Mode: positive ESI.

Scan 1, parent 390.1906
LARGE, 10-100%: 87.0441 [C4H7O2+]	133.1013 [C10H13+]	147.1169 [C11H15+]	149.0234 [C8H5O3+]	178.0500 [C9H8NO3+]	180.0657 [C9H10NO3+]	196.0607 [C9H10NO4+ (loss of C12H18O2)]	206.0449 [C10H8NO4+ (loss of C11H20O2)]	224.0555 [C10H10NO5+ (loss of C11H18O)]	344.1868 [C20H26NO4+ (loss of CH2O2)]	372.1805 [C21H26NO5+ (loss of H2O)]	373.1807	390.1909 [precursor]
SMALL, 0-10%: 85.0284	105.0700 [C8H9+]	107.0856 [C8H11+]	140.0343 [C6H6NO3+]	142.0500 [C6H8NO3+]	150.0550	152.0707 [C8H10NO2+]	184.0607 [C8H10NO4+]	207.0482	217.1224 [C14H17O2+ (loss of C7H11NO4)]	223.0239 [C10H7O6+ (loss of C11H21N)]	233.1174 [C14H17O3+ (loss of C7H11NO3)]	326.1760 [C20H24NO3+ (loss of CH2O2 + H2O)]	330.1334 [C18H20NO5+ (loss of C3H8O)]	343.1544 [C20H23O5+ (loss of CH5NO)]
Result: C21H28NO6+; most likely C21H27NO6 as [M+H]+. No structure assigned. Retention 4.0 min.

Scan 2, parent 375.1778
LARGE, 10-100%: 111.0441 [C6H7O2+]	164.0343	182.0449	210.0399	275.1643 [C17H23O3+ (loss of C2H5NaO3)]	293.1750 [C17H25O4+ (loss of C2H3NaO2)]	315.1567 [C17H24NaO4+ (loss of C2H4O2)]	316.1596	358.1648	375.1795 [precursor]
SMALL, 0-10%: 105.0700	107.0856 [C8H11+]	133.1013	145.1013	147.1169 [C11H15+]	153.0185	153.0911	312.1601	330.1705	331.1512
Result: C19H28NaO6+; most likely C19H28O6 as [M+Na]+. No structure assigned. Retention 4.1 min.

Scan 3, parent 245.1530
LARGE, 10-100%: 67.0544 [C5H7+ (loss of C11H14O2)]	81.0699 [C6H9+ (loss of C10H12O2)]	91.0543 [C7H7+ (loss of C9H14O2)]	93.0699 [C7H9+ (loss of C9H12O2)]	97.0285 [C5H5O2+ (loss of C11H16)]	99.0441 [C5H7O2+ (loss of C11H14)]	105.0699 [C8H9+ (loss of C8H12O2)]	107.0856 [C8H11+ (loss of C8H10O2)]	127.0577	133.1013 [C10H13+ (loss of C6H8O2)]	145.1013 [C11H13+ (loss of C5H8O2)]	147.1169 [C11H15+ (loss of C5H6O2)]	149.1325 [C11H17+ (loss of C5H4O2)]	151.0754 [C9H11O2+ (loss of C7H10)]	157.1012 [C12H13+ (loss of C4H8O2)]	165.0732	175.1118 [C12H15O+ (loss of C4H6O)]	185.1325 [C14H17+ (loss of C2H4O2)]	189.0911 [C12H13O2+ (loss of C4H8)]	199.1483 [C15H19+ (loss of CH2O2)]	203.1068 [C13H15O2+ (loss of C3H6)]	227.1099	227.1429 [C16H19O+ (loss of H2O)]	245.1536 [precursor]
SMALL, 0-10%: 119.0856 [C9H11+ (loss of C7H10O2)]	125.0598 [C7H9O2+ (loss of C9H12)]	159.1169 [C12H15+ (loss of C4H6O2)]	171.1167 [C13H15+ (loss of C3H6O2)]
Result: Ion formula C16H21O2+; adduct and structure open. Retention 4.1 min.

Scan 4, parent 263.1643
LARGE, 10-100%: 95.0492 [C6H7O+ (loss of C10H16O2)]	147.1169 [C11H15+ (loss of C5H8O3)]	151.0754 [C9H11O2+ (loss of C7H12O)]	175.1119 [C12H15O+ (loss of C4H8O2)]	195.1018 [C11H15O3+ (loss of C5H8)]	203.1068 [C13H15O2+ (loss of C3H8O)]	245.1538 [C16H21O2+ (loss of H2O)]	263.1643 [precursor]
SMALL, 0-10%: 55.0182 [C3H3O+]	67.0544 [C5H7+ (loss of C11H16O3)]	79.0543 [C6H7+ (loss of C10H16O3)]	81.0700 [C6H9+ (loss of C10H14O3)]	91.0543 [C7H7+ (loss of C9H16O3)]	95.0856 [C7H11+ (loss of C9H12O3)]	97.0285 [C5H5O2+ (loss of C11H18O)]	99.0441 [C5H7O2+ (loss of C11H16O)]	105.0700 [C8H9+ (loss of C8H14O3)]	107.0856 [C8H11+ (loss of C8H12O3)]	119.0856 [C9H11+ (loss of C7H12O3)]	125.0598 [C7H9O2+ (loss of C9H14O)]	131.0856 [C10H11+ (loss of C6H12O3)]	133.1013 [C10H13+ (loss of C6H10O3)]	149.0962 [C10H13O+ (loss of C6H10O2)]	149.1326 [C11H17+ (loss of C5H6O3)]	173.0963 [C12H13O+ (loss of C4H10O2)]	177.0912 [C11H13O2+ (loss of C5H10O)]	189.0912 [C12H13O2+ (loss of C4H10O)]	227.1434 [C16H19O+ (loss of 2 H2O)]
Result: Ion formula C16H23O3+; adduct and structure open. Retention 4.1 min.

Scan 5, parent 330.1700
LARGE, 10-100%: 182.0449 [C8H8NO4+ (loss of C11H16)]	330.1702 [precursor]
SMALL, 0-10%: 58.0654 [C3H8N+]	86.0964 [C5H12N+]	91.0542 [C7H7+]	105.0699 [C8H9+]	112.0394 [C5H6NO2+]	114.0550	126.0551	130.0501	132.0809 [C9H10N+ (loss of C10H14O4)]	133.1013 [C10H13+ (loss of C9H11NO4)]	136.0394	140.0343 [C6H6NO3+ (loss of C13H18O)]	147.1170	154.0499 [C7H8NO3+ (loss of C12H16O)]	164.0343 [C8H6NO3+ (loss of C11H18O)]	166.0500 [C8H8NO3+ (loss of C11H16O)]	175.1118	180.0657	183.0485	184.0607 [C8H10NO4+ (loss of C11H14)]	242.1541	284.1649	287.1280	290.1026	302.1751 [C18H24NO3+ (loss of CO)]	312.1596 [C19H22NO3+ (loss of H2O)]
Result: C19H24NO4+; most likely C19H23NO4 as [M+H]+. No structure assigned. Retention 4.1 min.

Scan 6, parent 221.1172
LARGE, 10-100%: 69.0337 [C4H5O+ (loss of C9H12O2)]	105.0700 [C8H9+ (loss of C5H8O3)]	107.0856 [C8H11+ (loss of C5H6O3)]	111.0441 [C6H7O2+ (loss of C7H10O)]	119.0493 [C8H7O+ (loss of C5H10O2)]	119.0857 [C9H11+ (loss of C4H6O3)]	121.0649 [C8H9O+ (loss of C5H8O2)]	133.1013 [C10H13+ (loss of C3H4O3)]	135.0805 [C9H11O+ (loss of C4H6O2)]	147.1170 [C11H15+ (loss of C2H2O3)]	157.1012 [C12H13+ (loss of CH2O2 + H2O)]	159.1169 [C12H15+ (loss of CH2O3)]	161.0962 [C11H13O+ (loss of C2H4O2)]	161.1326	175.0760 [C11H11O2+ (loss of C2H6O)]	175.1119 [C12H15O+ (loss of CH2O2)]	178.1224	180.1019	203.1068 [C13H15O2+ (loss of H2O)]	216.0182	221.1163 [precursor]
SMALL, 0-10%: 55.0546 [C4H7+ (loss of C9H10O3)]	58.0654	81.0700 [C6H9+ (loss of C7H8O3)]	93.0700 [C7H9+ (loss of C6H8O3)]	147.0806 [C10H11O+ (loss of C3H6O2)]	193.1221 [C12H17O2+ (loss of CO)]	203.0696
Result: C13H17O3+; most likely C13H16O3 as [M+H]+. No structure assigned. Retention 4.1 min.

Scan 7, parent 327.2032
LARGE, 10-100%: 58.0655 [C3H8N+]	171.1493 [C9H19N2O+ (loss of C6H8N2O3)]	199.1443 [C10H19N2O2+ (loss of C5H8N2O2)]	214.1187 [C9H16N3O3+ (loss of C6H11NO)]	224.1395 [C11H18N3O2+ (loss of C4H9NO2)]	238.1552 [C12H20N3O2+ (loss of C3H7NO2)]	327.2037 [precursor]
SMALL, 0-10%: 86.0965 [C5H12N+]	100.0394	101.0710	115.0867	129.0659 [C5H9N2O2+ (loss of C10H18N2O2)]	143.0814	183.0768	187.1484	196.1447 [C10H18N3O+ (loss of C5H9NO3)]	210.1602 [C11H20N3O+ (loss of C4H7NO3)]	215.1225	242.1501 [C11H20N3O3+ (loss of C4H7NO)]	270.1814 [C13H24N3O3+ (loss of C2H3NO)]
Result: C15H27N4O4+; most likely C15H26N4O4 as [M+H]+. No structure assigned. Likely class: Carboxylic acids and derivatives. Retention 4.2 min.

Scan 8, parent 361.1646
LARGE, 10-100%: 95.0492 [C6H7O+]	151.0391 [C8H7O3+]	231.0653 [C13H11O4+ (loss of C7H14O2)]	299.1642 [C19H23O3+ (loss of CH2O3)]	317.1383 [C18H21O5+ (loss of C2H4O)]	317.1752 [C19H25O4+ (loss of CO2)]	325.1439 [C20H21O4+ (loss of 2 H2O)]	343.1541 [C20H23O5+ (loss of H2O)]	344.1564	361.1631 [precursor]
SMALL, 0-10%: 67.0544 [C5H7+]	79.0543 [C6H7+]	105.0700 [C8H9+]	107.0856 [C8H11+]	119.0856 [C9H11+]	123.0442 [C7H7O2+]	133.1013 [C10H13+]	145.1013 [C11H13+]	147.1170 [C11H15+]	153.0547 [C8H9O3+]	179.0337	187.1483 [C14H19+ (loss of C6H6O6)]	205.0856 [C12H13O3+ (loss of C8H12O3)]	249.1111	273.1487 [C17H21O3+ (loss of C3H4O3)]	325.1800	326.1472	343.1902
Result: C20H25O6+; most likely C20H24O6 as [M+H]+. No structure assigned. Retention 4.2 min.

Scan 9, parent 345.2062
LARGE, 10-100%: 81.0700 [C6H9+]	87.0441 [C4H7O2+]	95.0492 [C6H7O+]	95.0856 [C7H11+]	105.0700 [C8H9+]	107.0856 [C8H11+]	109.1013 [C8H13+]	119.0856 [C9H11+]	123.0442 [C7H7O2+]	125.0599 [C7H9O2+]	133.1013 [C10H13+]	141.0548 [C7H9O3+]	145.1013 [C11H13+]	147.1169 [C11H15+ (loss of C10H14O4)]	157.1013 [C12H13+ (loss of C9H16O4)]	159.1169 [C12H15+ (loss of C9H14O4)]	182.0450	186.1128	187.1483 [C14H19+ (loss of C7H10O4)]	201.1640 [C15H21+ (loss of C6H8O4)]	229.1587 [C16H21O+ (loss of C5H8O3)]	259.1329 [C16H19O3+ (loss of C5H10O)]	287.1642 [C18H23O3+ (loss of C3H6O)]	299.0568	309.1842 [C21H25O2+ (loss of 2 H2O)]	322.0730	327.1960 [C21H27O3+ (loss of H2O)]	345.2071 [precursor]
Result: Ion formula C21H29O4+; adduct and structure open. Retention 4.2 min.

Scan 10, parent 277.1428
LARGE, 10-100%: 81.0700 [C6H9+ (loss of C10H12O4)]	93.0700 [C7H9+ (loss of C9H12O4)]	95.0856 [C7H11+ (loss of C9H10O4)]	105.0700 [C8H9+ (loss of C8H12O4)]	107.0856 [C8H11+ (loss of C8H10O4)]	111.0078 [C5H3O3+ (loss of C11H18O)]	111.0441 [C6H7O2+ (loss of C10H14O2)]	112.0475	115.0390 [C5H7O3+ (loss of C11H14O)]	129.0547 [C6H9O3+ (loss of C10H12O)]	133.1013 [C10H13+ (loss of C6H8O4)]	145.1013 [C11H13+ (loss of C5H8O4)]	147.1170 [C11H15+ (loss of C5H6O4)]	149.1326 [C11H17+ (loss of C5H4O4)]	153.0547 [C8H9O3+ (loss of C8H12O)]	161.0962 [C11H13O+ (loss of C5H8O3)]	171.1169 [C13H15+ (loss of C3H6O4)]	189.1276 [C13H17O+ (loss of C3H4O3)]	203.0704 [C12H11O3+ (loss of C4H10O)]	213.1277 [C15H17O+ (loss of CH2O2 + H2O)]	217.1223 [C14H17O2+ (loss of C2H4O2)]	231.0653	233.1171 [C14H17O3+ (loss of C2H4O)]	241.1226 [C16H17O2+ (loss of 2 H2O)]	259.0608	259.1329 [C16H19O3+ (loss of H2O)]	272.0808	277.1434 [precursor]
Result: Ion formula C16H21O4+; adduct and structure open. Retention 4.2 min.

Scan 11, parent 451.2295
LARGE, 10-100%: 319.1878 [C17H28NaO4+ (loss of C5H8O4)]	419.2039 [C21H32NaO7+ (loss of CH4O)]	420.2074	451.2315 [precursor]
SMALL, 0-10%: 185.0421	247.1669	289.1777	349.1984	401.1935	433.2214
Result: C22H36NaO8+; most likely C22H36O8 as [M+Na]+. No structure assigned. Retention 4.2 min.

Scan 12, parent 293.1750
LARGE, 10-100%: 85.0285 [C4H5O2+]	111.0442 [C6H7O2+ (loss of C11H18O2)]	127.0391 [C6H7O3+ (loss of C11H18O)]	257.0810	293.1749 [precursor]
SMALL, 0-10%: 83.0492	85.0648	95.0492	105.0700 [C8H9+ (loss of C9H16O4)]	128.0424	129.0547	135.1169	145.1013 [C11H13+ (loss of C6H12O4)]	147.1169 [C11H15+ (loss of C6H10O4)]	149.1326	163.1118	217.1225 [C14H17O2+ (loss of C3H8O2)]	229.0861	239.0704	258.0845	275.0918	275.1644 [C17H23O3+ (loss of H2O)]
Result: Ion formula C17H25O4+; adduct and structure open. Retention 4.2 min.

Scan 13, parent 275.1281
LARGE, 10-100%: 229.1224 [C15H17O2+ (loss of CH2O2)]	257.1173 [C16H17O3+ (loss of H2O)]	275.1279 [precursor]
SMALL, 0-10%: 55.0182	71.0129	91.0542	97.0285 [C5H5O2+ (loss of C11H14O2)]	111.0442 [C6H7O2+ (loss of C10H12O2)]	119.0857 [C9H11+ (loss of C7H8O4)]	123.0442	127.0390 [C6H7O3+ (loss of C10H12O)]	134.0963	145.1013	147.0440	147.0805	159.1170 [C12H15+ (loss of C4H4O4)]	161.0599 [C10H9O2+ (loss of C6H10O2)]	175.0755 [C11H11O2+ (loss of C5H8O2)]	185.0963 [C13H13O+ (loss of C3H6O3)]	187.1118 [C13H15O+ (loss of C3H4O3)]	201.0912 [C13H13O2+ (loss of C3H6O2)]	201.1272	203.1067 [C13H15O2+ (loss of C3H4O2)]	211.1120 [C15H15O+ (loss of CH2O2 + H2O)]	213.0911 [C14H13O2+ (loss of C2H6O2)]	239.1065	257.0823	258.1209
Result: Ion formula C16H19O4+; adduct and structure open. Retention 4.3 min.

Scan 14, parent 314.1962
LARGE, 10-100%: 97.1013 [C7H13+]	155.0704 [C8H11O3+ (loss of C8H17NO2)]	173.0963	173.1324 [C13H17+ (loss of C3H11NO5)]	187.1482 [C14H19+ (loss of C2H9NO5)]	205.1588 [C14H21O+ (loss of C2H7NO4)]	215.1431 [C15H19O+ (loss of CH9NO4)]	221.1171 [C13H17O3+ (loss of C3H11NO2)]	233.1537 [C15H21O2+ (loss of CH7NO3)]	243.1381 [C16H19O2+ (loss of H9NO3)]	251.1642 [C15H23O3+ (loss of CH5NO2)]	261.1486 [C16H21O3+ (loss of 2 H2O + NH3)]	262.1518	279.1591 [C16H23O4+ (loss of H2O + NH3)]	297.1694 [C16H25O5+ (loss of NH3)]
SMALL, 0-10%: 81.0700 [C6H9+]	95.0855 [C7H11+]	107.0856 [C8H11+]	119.0854 [C9H11+ (loss of C7H17NO5)]	133.1012 [C10H13+ (loss of C6H15NO5)]	145.1012 [C11H13+ (loss of C5H15NO5)]	165.0908 [C10H13O2+ (loss of C6H15NO3)]	197.1326 [C15H17+ (loss of CH11NO5)]	201.1273 [C14H17O+ (loss of C2H11NO4)]	234.1572	252.1678	272.0920	297.1189
Result: C16H28NO5+; most likely C16H24O5 as [M+NH4]+. No structure assigned. Retention 4.3 min.

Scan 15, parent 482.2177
LARGE, 10-100%: 121.0649 [C8H9O+]	123.0442 [C7H7O2+]	179.0703 [C10H11O3+]	217.1224 [C14H17O2+]	233.1173 [C14H17O3+]	276.0868 [C14H14NO5+]	422.1601 [C24H24NO6+ (loss of C3H8O)]	464.2071 [C27H30NO6+ (loss of H2O)]	465.2083	482.2168 [precursor]
SMALL, 0-10%: 105.0700 [C8H9+]	107.0856 [C8H11+]	133.0649 [C9H9O+]	133.1012 [C10H13+]	147.1169 [C11H15+]	150.0914 [C9H12NO+]	151.0750 [C9H11O2+]	156.0292 [C6H6NO4+]	161.0597 [C10H9O2+]	189.1277 [C13H17O+]	199.1120 [C14H15O+]	202.0864 [C12H12NO2+]	229.0861 [C14H13O3+]	230.0815 [C13H12NO3+]	248.0918 [C13H14NO4+]	292.0818 [C14H14NO6+ (loss of C13H18O)]	302.1025 [C16H16NO5+ (loss of C11H16O2)]	344.1490 [C19H22NO5+ (loss of C8H10O2)]
Result: Best ion formula, uncertain: C27H32NO7+. Retention 4.3 min.

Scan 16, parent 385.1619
LARGE, 10-100%: 95.0492 [C6H7O+]	191.0703 [C11H11O3+ (loss of C9H15NaO3)]	191.1066 [C12H15O2+ (loss of C8H11NaO4)]	235.0964 [C13H15O4+ (loss of C7H11NaO2)]	303.1590 [C18H23O4+ (loss of C2H3NaO2)]	304.1624	385.1617 [precursor]
SMALL, 0-10%: 67.0544 [C5H7+]	79.0542	96.0525	107.0855 [C8H11+]	139.0390	155.0340 [C7H7O4+]	163.1118	165.0546 [C9H9O3+]	173.0962	175.0757	205.0862	207.1014	219.1015	225.1272	271.1330 [C17H19O3+ (loss of C3H7NaO3)]	275.1642	285.1485 [C18H21O3+ (loss of C2H5NaO3)]	343.1607
Result: C20H26NaO6+; most likely C20H26O6 as [M+Na]+. No structure assigned. Retention 4.3 min.

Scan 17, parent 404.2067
LARGE, 10-100%: 134.0965 [C9H12N+]	192.0656 [C10H10NO3+]	194.0813 [C10H12NO3+]	220.0606 [C11H10NO4+ (loss of C11H20O2)]	358.2012 [C21H28NO4+ (loss of CH2O2)]	386.1966 [C22H28NO5+ (loss of H2O)]	404.2078 [precursor]
SMALL, 0-10%: 82.0652 [C5H8N+]	86.0964 [C5H12N+]	95.0492 [C6H7O+]	100.0757 [C5H10NO+]	105.0699 [C8H9+]	107.0856 [C8H11+]	133.1012 [C10H13+]	147.1169 [C11H15+]	152.0707 [C8H10NO2+]	166.0862 [C9H12NO2+]	170.0810 [C8H12NO3+]	178.0500 [C9H8NO3+]	210.0762 [C10H12NO4+ (loss of C12H18O2)]	221.0639	238.0713 [C11H12NO5+ (loss of C11H18O)]	243.1378 [C16H19O2+ (loss of C6H11NO4)]	280.1177 [C14H18NO5+ (loss of C8H12O)]	340.1908 [C21H26NO3+ (loss of CH2O2 + H2O)]	343.1520	376.2117 [C21H30NO5+ (loss of CO)]	387.2018
Result: C22H30NO6+; most likely C22H29NO6 as [M+H]+. No structure assigned. Retention 4.3 min.

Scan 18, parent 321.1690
LARGE, 10-100%: 67.0544 [C5H7+]	95.0492 [C6H7O+]	107.0856 [C8H11+]	155.0340 [C7H7O4+ (loss of C11H18O)]	165.0547 [C9H9O3+ (loss of C9H16O2)]	191.0704 [C11H11O3+ (loss of C7H14O2)]	191.1064 [C12H15O2+ (loss of C6H10O3)]	231.0652	235.0965 [C13H15O4+ (loss of C5H10O)]	261.1487 [C16H21O3+ (loss of C2H4O2)]	285.1480 [C18H21O3+ (loss of 2 H2O)]	303.1588 [C18H23O4+ (loss of H2O)]	304.1618
SMALL, 0-10%: 79.0543 [C6H7+]	81.0699 [C6H9+]	86.0964	139.0390 [C7H7O3+ (loss of C11H18O2)]	145.1012 [C11H13+ (loss of C7H12O5)]	149.1326 [C11H17+ (loss of C7H8O5)]	153.0184 [C7H5O4+ (loss of C11H20O)]	154.0863	161.0962 [C11H13O+ (loss of C7H12O4)]	163.1118 [C11H15O+ (loss of C7H10O4)]	175.0757 [C11H11O2+ (loss of C7H14O3)]	243.1380 [C16H19O2+ (loss of C2H6O3)]	267.1378 [C18H19O2+ (loss of 3 H2O)]	302.1465	303.0501
Result: C18H25O5+; most likely C18H24O5 as [M+H]+. No structure assigned. Retention 4.3 min.

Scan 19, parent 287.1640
LARGE, 10-100%: 133.1012 [C10H13+ (loss of C8H10O3)]	139.0390 [C7H7O3+ (loss of C11H16)]	165.0546 [C9H9O3+ (loss of C9H14)]	231.1016 [C14H15O3+ (loss of C4H8)]	232.1091 [C14H16O3+•]	233.1171 [C14H17O3+ (loss of C4H6)]	287.1641 [precursor]
SMALL, 0-10%: 79.0542 [C6H7+]	81.0699 [C6H9+]	91.0542 [C7H7+ (loss of C11H16O3)]	93.0699 [C7H9+ (loss of C11H14O3)]	105.0699 [C8H9+ (loss of C10H14O3)]	107.0855 [C8H11+ (loss of C10H12O3)]	113.0597 [C6H9O2+ (loss of C12H14O)]	131.0856 [C10H11+ (loss of C8H12O3)]	135.1168 [C10H15+ (loss of C8H8O3)]	139.0027	147.1168 [C11H15+ (loss of C7H8O3)]	166.0580	175.1116 [C12H15O+ (loss of C6H8O2)]	179.0703 [C10H11O3+ (loss of C8H12)]	191.0703 [C11H11O3+ (loss of C7H12)]	193.0861 [C11H13O3+ (loss of C7H10)]	204.1145	205.0859 [C12H13O3+ (loss of C6H10)]	209.1325 [C16H17+ (loss of C2H6O3)]	219.1010 [C13H15O3+ (loss of C5H8)]	255.1379 [C17H19O2+ (loss of CH4O)]
Result: Ion formula C18H23O3+; adduct and structure open. Retention 4.3 min.

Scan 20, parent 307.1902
LARGE, 10-100%: 83.0491 [C5H7O+]	101.0598 [C5H9O2+]	135.0804 [C9H11O+ (loss of C9H16O3)]	145.1012 [C11H13+ (loss of C7H14O4)]	153.0910 [C9H13O2+ (loss of C9H14O2)]
SMALL, 0-10%: 57.0338 [C3H5O+]	59.0494 [C3H7O+]	71.0492 [C4H7O+]	99.0441 [C5H7O2+]	105.0699 [C8H9+]	107.0856 [C8H11+]	109.0648 [C7H9O+ (loss of C11H18O3)]	125.0233 [C6H5O3+ (loss of C12H22O)]	127.0753 [C7H11O2+ (loss of C11H16O2)]	131.0856 [C10H11+ (loss of C8H16O4)]	133.1013 [C10H13+ (loss of C8H14O4)]	147.1169 [C11H15+ (loss of C7H12O4)]	169.1012	173.1325 [C13H17+ (loss of C5H10O4)]	183.1170	185.1326 [C14H17+ (loss of C4H10O4)]	187.1118 [C13H15O+ (loss of C5H12O3)]	211.1482 [C16H19+ (loss of C2H8O4)]	229.1587 [C16H21O+ (loss of C2H6O3)]	234.1206	247.1693 [C16H23O2+ (loss of C2H4O2)]	289.1451	289.1813
Result: Ion formula C18H27O4+; adduct and structure open. Retention 4.4 min.

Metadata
Source: Alternaria
Acquired on: Q Exactive
Preparation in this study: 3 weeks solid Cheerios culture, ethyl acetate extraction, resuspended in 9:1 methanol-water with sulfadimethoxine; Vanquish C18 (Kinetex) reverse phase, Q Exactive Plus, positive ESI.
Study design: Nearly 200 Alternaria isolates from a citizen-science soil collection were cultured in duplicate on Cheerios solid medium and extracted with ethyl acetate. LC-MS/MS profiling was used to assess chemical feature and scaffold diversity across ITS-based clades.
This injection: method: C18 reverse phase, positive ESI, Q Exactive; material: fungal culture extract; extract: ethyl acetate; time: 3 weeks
Study: Chemical and Genetic Fungal Diversity
